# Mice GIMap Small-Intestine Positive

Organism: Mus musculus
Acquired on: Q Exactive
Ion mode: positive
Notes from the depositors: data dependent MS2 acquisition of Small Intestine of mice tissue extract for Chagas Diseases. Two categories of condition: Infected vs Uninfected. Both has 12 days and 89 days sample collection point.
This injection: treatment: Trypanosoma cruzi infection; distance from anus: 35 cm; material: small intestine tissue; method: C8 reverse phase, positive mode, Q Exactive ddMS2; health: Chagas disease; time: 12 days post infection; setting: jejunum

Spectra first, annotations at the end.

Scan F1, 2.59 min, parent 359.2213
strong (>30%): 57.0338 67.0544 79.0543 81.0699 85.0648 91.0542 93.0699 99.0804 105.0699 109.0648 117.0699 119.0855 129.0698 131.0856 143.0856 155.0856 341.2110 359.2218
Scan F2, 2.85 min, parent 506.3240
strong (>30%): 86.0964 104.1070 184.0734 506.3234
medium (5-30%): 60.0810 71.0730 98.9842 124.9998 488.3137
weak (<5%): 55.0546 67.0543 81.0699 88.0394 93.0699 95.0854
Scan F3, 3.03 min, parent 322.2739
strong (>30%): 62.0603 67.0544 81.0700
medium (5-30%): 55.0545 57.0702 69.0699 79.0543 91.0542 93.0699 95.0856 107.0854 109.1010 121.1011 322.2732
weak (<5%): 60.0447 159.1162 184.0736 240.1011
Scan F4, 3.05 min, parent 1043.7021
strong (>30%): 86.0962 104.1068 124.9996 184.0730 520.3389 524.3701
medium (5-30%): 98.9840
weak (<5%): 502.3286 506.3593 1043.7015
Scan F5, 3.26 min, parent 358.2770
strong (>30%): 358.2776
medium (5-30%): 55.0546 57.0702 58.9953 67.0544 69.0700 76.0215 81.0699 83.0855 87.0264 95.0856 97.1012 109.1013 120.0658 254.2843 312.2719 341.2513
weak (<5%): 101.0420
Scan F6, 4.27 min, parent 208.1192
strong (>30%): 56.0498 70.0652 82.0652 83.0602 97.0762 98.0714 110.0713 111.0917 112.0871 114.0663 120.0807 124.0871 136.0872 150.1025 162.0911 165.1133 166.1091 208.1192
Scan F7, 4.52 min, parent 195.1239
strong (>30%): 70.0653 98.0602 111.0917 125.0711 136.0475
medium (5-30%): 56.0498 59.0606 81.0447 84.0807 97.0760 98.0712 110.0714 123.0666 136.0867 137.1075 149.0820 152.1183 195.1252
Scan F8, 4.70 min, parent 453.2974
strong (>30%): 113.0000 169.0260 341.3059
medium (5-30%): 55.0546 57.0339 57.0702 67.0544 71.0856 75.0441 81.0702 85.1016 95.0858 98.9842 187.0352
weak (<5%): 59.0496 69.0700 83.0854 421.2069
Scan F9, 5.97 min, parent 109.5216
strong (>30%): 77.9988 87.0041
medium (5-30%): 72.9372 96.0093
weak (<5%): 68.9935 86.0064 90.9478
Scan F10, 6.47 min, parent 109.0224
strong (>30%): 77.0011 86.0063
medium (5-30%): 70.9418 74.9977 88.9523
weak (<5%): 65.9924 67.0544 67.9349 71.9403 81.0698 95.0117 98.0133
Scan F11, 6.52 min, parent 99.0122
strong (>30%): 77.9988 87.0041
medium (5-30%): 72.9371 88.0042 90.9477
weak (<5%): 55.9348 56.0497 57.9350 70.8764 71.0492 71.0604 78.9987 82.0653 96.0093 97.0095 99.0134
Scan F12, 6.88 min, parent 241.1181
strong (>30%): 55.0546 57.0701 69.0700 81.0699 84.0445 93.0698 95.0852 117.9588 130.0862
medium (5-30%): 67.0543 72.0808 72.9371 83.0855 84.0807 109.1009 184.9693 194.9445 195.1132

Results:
F1 (359.2213): The ion is best explained as C22H31O4+.
Peaks:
- 359.2218 C22H31O4+ (precursor)
- 341.2110 C22H29O3+ (loss of H2O)
- 155.0856 C12H11+
- 143.0856 C11H11+
- 131.0856 C10H11+
- 129.0698 C10H9+
- 119.0855 C9H11+
- 117.0699 C9H9+
- 109.0648 C7H9O+
- 105.0699 C8H9+
- 99.0804 C6H11O+
- 93.0699 C7H9+
- 91.0542 C7H7+
- 85.0648 C5H9O+
- 81.0699 C6H9+
- 79.0543 C6H7+
- 67.0544 C5H7+
- 57.0338 C3H5O+
F2 (506.3240): lysophosphatidylcholine; LPC 17:2; C25H48NO7P; [M+H]+. The chain is known only by its carbons and double bonds.
Peaks:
- 506.3234 C25H49NO7P+ (precursor)
- 488.3137 C25H47NO6P+ (loss of H2O)
- 184.0734 C5H15NO4P+
- 124.9998 C2H6O4P+
- 104.1070 C5H14NO+
- 98.9842 H4O4P+
- 88.0394 C3H6NO2+
- 86.0964 C5H12N+
- 81.0699 C6H9+
- 60.0810 C3H10N+
F3 (322.2739): NAE 18:3, C20H35NO2, [M+H]+ (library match). Double-bond position and branching are not determined. Belongs to N-acylethanolamine.
Peaks:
- 322.2732 C20H36NO2+ (precursor)
- 107.0854 C8H11+
- 95.0856 C7H11+
- 93.0699 C7H9+
- 91.0542 C7H7+
- 81.0700 C6H9+
- 79.0543 C6H7+
- 69.0699 C5H9+
- 67.0544 C5H7+
- 62.0603 C2H8NO+
- 55.0545 C4H7+
F4 (1043.7021): Composition C52H105N2O14P2+; not identified further. Class: Glycerophospholipids.
Peaks:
- 1043.7015 C52H105N2O14P2+ (precursor)
- 184.0730 C5H15NO4P+
- 124.9996 C2H6O4P+
- 104.1068 C5H14NO+
- 98.9840 H4O4P+
- 86.0962 C5H12N+
F5 (358.2770): Ion C20H40NO2S+, likely [M+H]+ of C20H39NO2S; structure open. Class: Carboxylic acids and derivatives.
Ranked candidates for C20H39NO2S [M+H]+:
- CCCCCCCCCCCCCCCCC1NC(C(=O)O)CS1 (in silico) (23%)
- none of these (77%)
Peaks:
- 358.2776 C20H40NO2S+ (precursor)
- 341.2513 C20H37O2S+ (loss of NH3)
- 312.2719 C19H38NS+ (loss of CH2O2)
- 254.2843 C17H36N+
- 109.1013 C8H13+
- 101.0420 C5H9S+
- 97.1012 C7H13+
- 95.0856 C7H11+
- 87.0264 C4H7S+
- 83.0855 C6H11+
- 81.0699 C6H9+
- 76.0215 C2H6NS+
- 69.0700 C5H9+
- 67.0544 C5H7+
- 58.9953 C2H3S+
- 57.0702 C4H9+
- 55.0546 C4H7+
F6 (208.1192): Composition C9H14N5O+; not identified further. Another ion of the same compound would help confirm this.
Peaks:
- 208.1192 C9H14N5O+ (precursor)
- 166.1091 C7H12N5+ (loss of C2H2O)
- 165.1133 C8H13N4+ (loss of HNCO)
- 150.1025 C8H12N3+ (loss of CH2N2O)
- 136.0872 C7H10N3+ (loss of C2H4N2O)
- 124.0871 C6H10N3+ (loss of C3H4N2O)
- 114.0663 C4H8N3O+ (loss of C5H6N2)
- 112.0871 C5H10N3+ (loss of C4H4N2O)
- 111.0917 C6H11N2+ (loss of C3H3N3O)
- 110.0713 C5H8N3+ (loss of C4H6N2O)
- 98.0714 C4H8N3+
- 97.0762 C5H9N2+
- 83.0602 C4H7N2+
- 82.0652 C5H8N+
- 70.0652 C4H8N+
- 56.0498 C3H6N+
F7 (195.1239): Composition C9H15N4O+; not identified further. Another ion of the same compound would help confirm this.
Peaks:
- 195.1252 C9H15N4O+ (precursor)
- 152.1183 C8H14N3+ (loss of HNCO)
- 149.0820 C7H9N4+ (loss of C2H6O)
- 137.1075 C8H13N2+ (loss of CH2N2O)
- 136.0867 C7H10N3+ (loss of C2H5NO)
- 125.0711 C6H9N2O+ (loss of C3H6N2)
- 123.0666 C5H7N4+ (loss of C4H8O)
- 111.0917 C6H11N2+ (loss of C3H4N2O)
- 110.0714 C5H8N3+ (loss of C4H7NO)
- 98.0712 C4H8N3+ (loss of C5H7NO)
- 98.0602 C5H8NO+ (loss of C4H7N3)
- 97.0760 C5H9N2+ (loss of C4H6N2O)
- 84.0807 C5H10N+
- 81.0447 C4H5N2+
- 70.0653 C4H8N+
- 59.0606 C2H7N2+
- 56.0498 C3H6N+
F8 (453.2974): Ion C22H46O7P+, likely [M+H]+ of C22H45O7P; structure open. Class: Glycerophospholipids.
Ranked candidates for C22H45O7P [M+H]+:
- CCCCCCCCCCCCCCCCCC(=O)OCC(O)COP(=O)(O)OC (57%)
- CCCCCCCCCCCCCCCCCC(=O)OC(CO)COP(=O)(O)OC (in silico) (3%)
- none of these (40%)
Peaks:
- 341.3059 C21H41O3+
- 169.0260 C4H10O5P+
- 113.0000 CH6O4P+
- 98.9842 H4O4P+
- 95.0858 C7H11+
- 85.1016 C6H13+
- 83.0854 C6H11+
- 81.0702 C6H9+
- 75.0441 C3H7O2+
- 71.0856 C5H11+
- 69.0700 C5H9+
- 67.0544 C5H7+
- 59.0496 C3H7O+
- 57.0702 C4H9+
- 57.0339 C3H5O+
- 55.0546 C4H7+
F9 (109.5216): Not annotated.
F10 (109.0224): No annotation.
F11 (99.0122): Unassigned.
F12 (241.1181): Composition C11H17N2O4+; not identified further.
Peaks:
- 195.1132 C10H15N2O2+ (loss of CH2O2)
- 130.0862 C6H12NO2+
- 109.1009 C8H13+
- 95.0852 C7H11+
- 93.0698 C7H9+
- 84.0807 C5H10N+
- 84.0445 C4H6NO+
- 83.0855 C6H11+
- 81.0699 C6H9+
- 72.0808 C4H10N+
- 69.0700 C5H9+
- 67.0543 C5H7+
- 57.0701 C4H9+
- 55.0546 C4H7+
